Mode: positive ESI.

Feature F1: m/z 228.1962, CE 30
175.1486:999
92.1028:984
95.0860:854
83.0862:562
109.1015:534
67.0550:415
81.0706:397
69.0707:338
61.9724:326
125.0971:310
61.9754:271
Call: The ion is C13H26NO2+. tR 135 s.
Peak formulas, by exact mass: 175.1486 C13H19+ (loss of 2 H2O + NH3); 125.0971 C8H13O+; 109.1015 C8H13+; 95.0860 C7H11+; 83.0862 C6H11+; 81.0706 C6H9+; 69.0707 C5H9+; 67.0550 C5H7+

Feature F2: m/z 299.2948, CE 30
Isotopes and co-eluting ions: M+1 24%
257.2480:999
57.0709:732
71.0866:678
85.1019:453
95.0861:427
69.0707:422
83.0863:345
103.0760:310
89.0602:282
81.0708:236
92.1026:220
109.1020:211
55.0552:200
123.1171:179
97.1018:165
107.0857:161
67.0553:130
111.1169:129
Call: Ion C19H39O2+, likely [M+H]+ of C19H38O2; structure open. Class: Fatty Acyls. tR 124 s.
Peak formulas, by exact mass: 257.2480 C16H33O2+ (loss of C3H6); 123.1171 C9H15+; 111.1169 C8H15+; 109.1020 C8H13+; 107.0857 C8H11+; 103.0760 C5H11O2+; 97.1018 C7H13+; 95.0861 C7H11+; 85.1019 C6H13+; 83.0863 C6H11+; 81.0708 C6H9+; 71.0866 C5H11+; 69.0707 C5H9+; 67.0553 C5H7+; 57.0709 C4H9+; 55.0552 C4H7+

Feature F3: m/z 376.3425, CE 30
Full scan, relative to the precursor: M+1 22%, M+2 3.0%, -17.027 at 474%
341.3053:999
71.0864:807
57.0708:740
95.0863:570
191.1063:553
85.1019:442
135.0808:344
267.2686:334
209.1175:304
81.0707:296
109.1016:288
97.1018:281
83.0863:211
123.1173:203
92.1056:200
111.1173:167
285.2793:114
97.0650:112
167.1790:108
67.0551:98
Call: [M+NH4]+ of MG 18:0, C21H42O4. tR 139 s.
Peak formulas, by exact mass: 341.3053 C21H41O3+ (loss of H2O + NH3); 285.2793 C18H37O2+ (loss of C3H9NO2); 267.2686 C18H35O+; 135.0808 C9H11O+; 123.1173 C9H15+; 111.1173 C8H15+; 109.1016 C8H13+; 97.1018 C7H13+; 97.0650 C6H9O+; 95.0863 C7H11+; 85.1019 C6H13+; 83.0863 C6H11+; 81.0707 C6H9+; 71.0864 C5H11+; 67.0551 C5H7+; 57.0708 C4H9+

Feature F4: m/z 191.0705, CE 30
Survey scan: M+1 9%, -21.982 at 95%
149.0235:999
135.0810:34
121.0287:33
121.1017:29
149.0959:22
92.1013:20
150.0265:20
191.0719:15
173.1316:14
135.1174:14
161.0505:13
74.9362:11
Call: The ion is C11H11O3+. tR 120 s.
Candidates for C11H12O4 [M+H-H2O]+, with the chance of each: 2-propoxycarbonylbenzoic acid, CCCOC(=O)c1ccccc1C(=O)O, p=19%; not listed, p=81%
Peak formulas, by exact mass: 191.0719 precursor; 149.0235 C8H5O3+ (loss of C3H6)

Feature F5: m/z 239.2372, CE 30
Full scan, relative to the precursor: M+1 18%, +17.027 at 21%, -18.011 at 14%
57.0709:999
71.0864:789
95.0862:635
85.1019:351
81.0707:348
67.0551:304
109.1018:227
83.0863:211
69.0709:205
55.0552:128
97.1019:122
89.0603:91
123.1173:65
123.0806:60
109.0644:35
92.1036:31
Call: The ion is C16H31O+. Class: Fatty Acyls. tR 124 s.
Peak formulas, by exact mass: 123.1173 C9H15+; 109.1018 C8H13+; 97.1019 C7H13+; 95.0862 C7H11+; 85.1019 C6H13+; 83.0863 C6H11+; 81.0707 C6H9+; 71.0864 C5H11+; 69.0709 C5H9+; 67.0551 C5H7+; 57.0709 C4H9+; 55.0552 C4H7+

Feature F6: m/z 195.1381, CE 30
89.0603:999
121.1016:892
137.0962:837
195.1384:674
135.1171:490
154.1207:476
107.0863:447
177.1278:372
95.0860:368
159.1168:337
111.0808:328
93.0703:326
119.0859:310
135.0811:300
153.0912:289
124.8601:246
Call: Ion C12H19O2+, likely [M+H]+ of C12H18O2; structure open. tR 133 s.
Peak formulas, by exact mass: 195.1384 precursor; 177.1278 C12H17O+ (loss of H2O); 159.1168 C12H15+ (loss of 2 H2O); 153.0912 C9H13O2+ (loss of C3H6); 137.0962 C9H13O+ (loss of C3H6O); 135.1171 C10H15+ (loss of C2H4O2); 135.0811 C9H11O+ (loss of C3H8O); 121.1016 C9H13+ (loss of C3H6O2); 119.0859 C9H11+ (loss of C3H8O2); 111.0808 C7H11O+ (loss of C5H8O); 107.0863 C8H11+ (loss of C4H8O2); 95.0860 C7H11+; 93.0703 C7H9+

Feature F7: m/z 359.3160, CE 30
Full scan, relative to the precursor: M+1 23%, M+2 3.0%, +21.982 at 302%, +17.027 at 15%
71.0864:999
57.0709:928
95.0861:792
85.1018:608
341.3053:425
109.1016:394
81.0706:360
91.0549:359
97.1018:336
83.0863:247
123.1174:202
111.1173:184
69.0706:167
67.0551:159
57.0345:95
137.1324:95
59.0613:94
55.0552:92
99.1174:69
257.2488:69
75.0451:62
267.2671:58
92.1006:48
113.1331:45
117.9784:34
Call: MG 18:0, C21H42O4, [M+H]+ (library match). The spectrum gives chain length, not branching or attachment site. Compound class: monoacylglycerol. tR 129 s.
Peak formulas, by exact mass: 341.3053 C21H41O3+ (loss of H2O); 137.1324 C10H17+; 123.1174 C9H15+; 111.1173 C8H15+; 109.1016 C8H13+; 99.1174 C7H15+; 97.1018 C7H13+; 95.0861 C7H11+; 85.1018 C6H13+; 83.0863 C6H11+; 81.0706 C6H9+; 75.0451 C3H7O2+; 71.0864 C5H11+; 69.0706 C5H9+; 67.0551 C5H7+; 57.0709 C4H9+; 57.0345 C3H5O+; 55.0552 C4H7+

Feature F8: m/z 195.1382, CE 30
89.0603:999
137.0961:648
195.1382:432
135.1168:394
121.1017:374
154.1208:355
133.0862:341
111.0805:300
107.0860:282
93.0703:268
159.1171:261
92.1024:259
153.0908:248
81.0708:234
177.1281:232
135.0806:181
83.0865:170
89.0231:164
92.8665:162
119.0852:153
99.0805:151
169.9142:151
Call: Ion C12H19O2+, likely [M+H]+ of C12H18O2; structure open. tR 120 s.
Candidates for C12H18O2 [M+H]+, with the chance of each: C=C(C)C1CC=C(C)C(OC(C)=O)C1, p=10%; not listed, p=90%
Peak formulas, by exact mass: 195.1382 precursor; 177.1281 C12H17O+ (loss of H2O); 159.1171 C12H15+ (loss of 2 H2O); 137.0961 C9H13O+ (loss of C3H6O); 135.1168 C10H15+ (loss of C2H4O2); 135.0806 C9H11O+ (loss of C3H8O); 121.1017 C9H13+ (loss of C3H6O2); 111.0805 C7H11O+ (loss of C5H8O); 107.0860 C8H11+ (loss of C4H8O2); 99.0805 C6H11O+ (loss of C6H8O); 93.0703 C7H9+; 83.0865 C6H11+; 81.0708 C6H9+

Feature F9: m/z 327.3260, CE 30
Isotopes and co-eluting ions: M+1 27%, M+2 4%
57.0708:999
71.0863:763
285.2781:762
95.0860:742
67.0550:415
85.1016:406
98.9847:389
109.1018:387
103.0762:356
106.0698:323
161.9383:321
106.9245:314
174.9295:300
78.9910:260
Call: The ion is C21H43O2+. tR 141 s.
Candidates for C21H42O2 [M+H]+, with the chance of each: Heneicosanoic acid, CCCCCCCCCCCCCCCCCCCCC(=O)O, p=29%; propyl octadecanoate, CCCCCCCCCCCCCCCCCC(=O)OCCC, p=7%; Methyl arachidate, CCCCCCCCCCCCCCCCCCCC(=O)OC, p=6%; not listed, p=58%
Peak formulas, by exact mass: 109.1018 C8H13+; 103.0762 C5H11O2+; 95.0860 C7H11+; 85.1016 C6H13+; 71.0863 C5H11+; 67.0550 C5H7+; 57.0708 C4H9+

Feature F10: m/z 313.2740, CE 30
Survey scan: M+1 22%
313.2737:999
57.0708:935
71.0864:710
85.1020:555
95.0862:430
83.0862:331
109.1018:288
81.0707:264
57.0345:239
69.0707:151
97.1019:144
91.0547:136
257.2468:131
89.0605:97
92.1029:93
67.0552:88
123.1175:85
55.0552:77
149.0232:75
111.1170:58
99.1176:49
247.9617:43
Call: The ion is C19H37O3+. Class: Glycerolipids. May be an in-source fragment. tR 135 s.
Peak formulas, by exact mass: 313.2737 precursor; 123.1175 C9H15+; 111.1170 C8H15+; 109.1018 C8H13+; 99.1176 C7H15+; 97.1019 C7H13+; 95.0862 C7H11+; 91.0547 C7H7+; 85.1020 C6H13+; 83.0862 C6H11+; 81.0707 C6H9+; 71.0864 C5H11+; 69.0707 C5H9+; 67.0552 C5H7+; 57.0708 C4H9+; 57.0345 C3H5O+; 55.0552 C4H7+

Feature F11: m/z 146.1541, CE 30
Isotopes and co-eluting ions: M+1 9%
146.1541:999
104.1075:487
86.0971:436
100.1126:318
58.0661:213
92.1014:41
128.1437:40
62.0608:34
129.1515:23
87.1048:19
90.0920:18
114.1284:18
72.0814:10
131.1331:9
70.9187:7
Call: Ion C8H20NO+, likely [M+H]+ of C8H19NO; structure open. Class: Organonitrogen compounds. tR 140 s.
Candidates for C8H19NO [M+H]+, with the chance of each: N-ethyl-N-propylpropan-1-amine oxide, CCC[N+]([O-])(CC)CCC, p=31%; CCCC[N+](C)([O-])CCC (in silico), p=6%; not listed, p=63%
Peak formulas, by exact mass: 146.1541 precursor; 128.1437 C8H18N+ (loss of H2O); 104.1075 C5H14NO+ (loss of C3H6); 100.1126 C6H14N+ (loss of C2H6O); 86.0971 C5H12N+ (loss of C3H8O); 62.0608 C2H8NO+ (loss of C6H12); 58.0661 C3H8N+ (loss of C5H12O)

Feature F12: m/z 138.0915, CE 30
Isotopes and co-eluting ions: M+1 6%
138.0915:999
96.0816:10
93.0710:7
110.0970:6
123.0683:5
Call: The ion is C8H12NO+. tR 120 s.
Candidates for C8H11NO [M+H]+, with the chance of each: 1,3,3a,4,5,6-hexahydroindol-2-one, O=C1CC2CCCC=C2N1, p=10%; 4-methyl-2,3,6,6a-tetrahydro-1H-cyclopenta[c]pyrrol-5-one, CC1=C2CNCC2CC1=O, p=4%; not listed, p=86%
Peak formulas, by exact mass: 138.0915 precursor; 123.0683 C7H9NO+•; 110.0970 C7H12N+ (loss of CO); 96.0816 C6H10N+ (loss of C2H2O); 93.0710 C7H9+ (loss of CH3NO)

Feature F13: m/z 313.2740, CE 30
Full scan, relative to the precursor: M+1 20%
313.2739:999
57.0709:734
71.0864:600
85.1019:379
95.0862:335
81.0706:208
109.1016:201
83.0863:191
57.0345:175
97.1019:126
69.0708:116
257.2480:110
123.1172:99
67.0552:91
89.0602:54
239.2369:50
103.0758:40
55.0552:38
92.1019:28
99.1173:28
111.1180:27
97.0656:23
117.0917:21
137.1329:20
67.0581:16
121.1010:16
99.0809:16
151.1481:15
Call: The ion is C19H37O3+. Class: Glycerolipids. tR 126 s.
Peak formulas, by exact mass: 313.2739 precursor; 257.2480 C16H33O2+ (loss of C3H4O); 123.1172 C9H15+; 109.1016 C8H13+; 103.0758 C5H11O2+; 97.1019 C7H13+; 95.0862 C7H11+; 85.1019 C6H13+; 83.0863 C6H11+; 81.0706 C6H9+; 71.0864 C5H11+; 69.0708 C5H9+; 67.0552 C5H7+; 57.0709 C4H9+; 57.0345 C3H5O+; 55.0552 C4H7+

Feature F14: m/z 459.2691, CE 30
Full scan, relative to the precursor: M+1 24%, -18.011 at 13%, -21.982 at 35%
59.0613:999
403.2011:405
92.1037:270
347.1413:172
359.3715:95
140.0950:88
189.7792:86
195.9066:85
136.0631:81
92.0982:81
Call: No confident match or formula. tR 126 s.

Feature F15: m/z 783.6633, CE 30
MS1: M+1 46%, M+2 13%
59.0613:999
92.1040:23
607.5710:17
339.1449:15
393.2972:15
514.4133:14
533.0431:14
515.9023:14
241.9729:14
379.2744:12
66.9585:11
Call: Unassigned. tR 138 s.

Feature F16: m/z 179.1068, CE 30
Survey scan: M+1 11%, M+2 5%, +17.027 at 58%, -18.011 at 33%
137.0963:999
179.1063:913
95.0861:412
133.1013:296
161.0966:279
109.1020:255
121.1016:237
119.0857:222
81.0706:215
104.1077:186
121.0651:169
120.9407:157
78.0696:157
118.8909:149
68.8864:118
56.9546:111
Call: The ion is C11H15O2+. tR 133 s.
Peak formulas, by exact mass: 179.1063 precursor; 161.0966 C11H13O+ (loss of H2O); 137.0963 C9H13O+ (loss of C2H2O); 133.1013 C10H13+ (loss of CH2O2); 121.1016 C9H13+ (loss of C2H2O2); 121.0651 C8H9O+ (loss of C3H6O); 119.0857 C9H11+ (loss of C2H4O2); 109.1020 C8H13+ (loss of C3H2O2); 95.0861 C7H11+ (loss of C4H4O2); 81.0706 C6H9+ (loss of C5H6O2)

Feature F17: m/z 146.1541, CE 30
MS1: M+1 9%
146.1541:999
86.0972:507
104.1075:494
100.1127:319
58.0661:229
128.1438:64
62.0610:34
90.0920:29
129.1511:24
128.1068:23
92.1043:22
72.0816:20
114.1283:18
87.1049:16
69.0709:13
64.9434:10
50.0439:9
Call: Ion C8H20NO+, likely [M+H]+ of C8H19NO; structure open. Class: Organonitrogen compounds. tR 122 s.
Candidates for C8H19NO [M+H]+, with the chance of each: N-ethyl-N-propylpropan-1-amine oxide, CCC[N+]([O-])(CC)CCC, p=31%; CCCC[N+](C)([O-])CCC (in silico), p=6%; not listed, p=63%
Peak formulas, by exact mass: 146.1541 precursor; 128.1438 C8H18N+ (loss of H2O); 104.1075 C5H14NO+ (loss of C3H6); 100.1127 C6H14N+ (loss of C2H6O); 90.0920 C4H12NO+ (loss of C4H8); 86.0972 C5H12N+ (loss of C3H8O); 72.0816 C4H10N+ (loss of C4H10O); 62.0610 C2H8NO+ (loss of C6H12); 58.0661 C3H8N+ (loss of C5H12O)

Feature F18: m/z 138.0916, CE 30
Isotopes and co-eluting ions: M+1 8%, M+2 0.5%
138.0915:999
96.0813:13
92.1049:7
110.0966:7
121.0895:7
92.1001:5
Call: The ion is C8H12NO+. tR 129 s.
Candidates for C8H11NO [M+H]+, with the chance of each: 2-Acetyl-1-ethylpyrrole, CCn1cccc1C(C)=O, p=34%; 4,5-dimethyl-1,3-dihydroazepin-2-one, CC1=C(C)CC(=O)NC=C1, p=8%; N-[(Z)-hex-1-en-3-ynyl]acetamide, CCC#CC=CNC(C)=O, p=7%; 6-prop-2-enyl-3,4-dihydro-1H-pyridin-2-one, C=CCC1=CCCC(=O)N1, p=6%; not listed, p=45%
Peak formulas, by exact mass: 138.0915 precursor; 121.0895 C8H11N+•; 110.0966 C7H12N+ (loss of CO); 96.0813 C6H10N+ (loss of C2H2O)

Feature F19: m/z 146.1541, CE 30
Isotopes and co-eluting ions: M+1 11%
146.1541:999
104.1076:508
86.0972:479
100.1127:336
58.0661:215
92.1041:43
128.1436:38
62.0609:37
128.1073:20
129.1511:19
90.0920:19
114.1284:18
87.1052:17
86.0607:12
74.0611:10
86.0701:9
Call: Ion C8H20NO+, likely [M+H]+ of C8H19NO; structure open. Class: Organonitrogen compounds. tR 131 s.
Candidates for C8H19NO [M+H]+, with the chance of each: N-ethyl-N-propylpropan-1-amine oxide, CCC[N+]([O-])(CC)CCC, p=31%; CCCC[N+](C)([O-])CCC (in silico), p=6%; not listed, p=63%
Peak formulas, by exact mass: 146.1541 precursor; 128.1436 C8H18N+ (loss of H2O); 104.1076 C5H14NO+ (loss of C3H6); 100.1127 C6H14N+ (loss of C2H6O); 86.0972 C5H12N+ (loss of C3H8O); 62.0609 C2H8NO+ (loss of C6H12); 58.0661 C3H8N+ (loss of C5H12O)

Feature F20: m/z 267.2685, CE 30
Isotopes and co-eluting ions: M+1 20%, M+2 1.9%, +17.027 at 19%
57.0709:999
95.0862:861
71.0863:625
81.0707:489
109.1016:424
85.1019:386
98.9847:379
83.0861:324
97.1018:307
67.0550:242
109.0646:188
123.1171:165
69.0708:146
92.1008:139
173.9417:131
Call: The ion is C18H35O+. Class: Fatty Acyls. tR 140 s.
Peak formulas, by exact mass: 123.1171 C9H15+; 109.1016 C8H13+; 97.1018 C7H13+; 95.0862 C7H11+; 85.1019 C6H13+; 83.0861 C6H11+; 81.0707 C6H9+; 71.0863 C5H11+; 69.0708 C5H9+; 67.0550 C5H7+; 57.0709 C4H9+

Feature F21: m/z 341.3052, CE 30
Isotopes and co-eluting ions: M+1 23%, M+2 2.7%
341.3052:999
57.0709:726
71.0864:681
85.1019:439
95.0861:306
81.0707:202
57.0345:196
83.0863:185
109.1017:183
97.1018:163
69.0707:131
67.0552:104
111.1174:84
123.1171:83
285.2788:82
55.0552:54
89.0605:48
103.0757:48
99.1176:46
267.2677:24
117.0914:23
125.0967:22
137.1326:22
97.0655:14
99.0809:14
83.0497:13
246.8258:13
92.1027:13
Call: The ion is C21H41O3+. Class: Glycerolipids. tR 139 s.
Peak formulas, by exact mass: 341.3052 precursor; 123.1171 C9H15+; 111.1174 C8H15+; 109.1017 C8H13+; 103.0757 C5H11O2+; 99.1176 C7H15+; 97.1018 C7H13+; 95.0861 C7H11+; 85.1019 C6H13+; 83.0863 C6H11+; 81.0707 C6H9+; 71.0864 C5H11+; 69.0707 C5H9+; 67.0552 C5H7+; 57.0709 C4H9+; 57.0345 C3H5O+; 55.0552 C4H7+

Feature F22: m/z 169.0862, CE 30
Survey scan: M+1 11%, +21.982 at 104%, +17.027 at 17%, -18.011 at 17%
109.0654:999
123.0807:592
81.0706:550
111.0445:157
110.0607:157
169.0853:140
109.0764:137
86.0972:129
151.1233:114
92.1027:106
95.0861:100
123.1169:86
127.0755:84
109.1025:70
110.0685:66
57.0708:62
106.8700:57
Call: Formula only (level 4): C9H12O3, [M+H]+. tR 128 s.
Peak formulas, by exact mass: 169.0853 precursor; 127.0755 C7H11O2+ (loss of C2H2O); 123.0807 C8H11O+ (loss of CH2O2); 111.0445 C6H7O2+ (loss of C3H6O); 109.0654 C7H9O+ (loss of C2H4O2); 95.0861 C7H11+ (loss of C2H2O3); 81.0706 C6H9+ (loss of C3H4O3); 57.0708 C4H9+

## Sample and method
Organism or sample type: Homo sapiens
MS platform: Thermo Q Exactive Orbitrap
Method: positive ion mode, C18 reversed phase
Strain: A375
Material: melanoma cells
Extract: methanol
This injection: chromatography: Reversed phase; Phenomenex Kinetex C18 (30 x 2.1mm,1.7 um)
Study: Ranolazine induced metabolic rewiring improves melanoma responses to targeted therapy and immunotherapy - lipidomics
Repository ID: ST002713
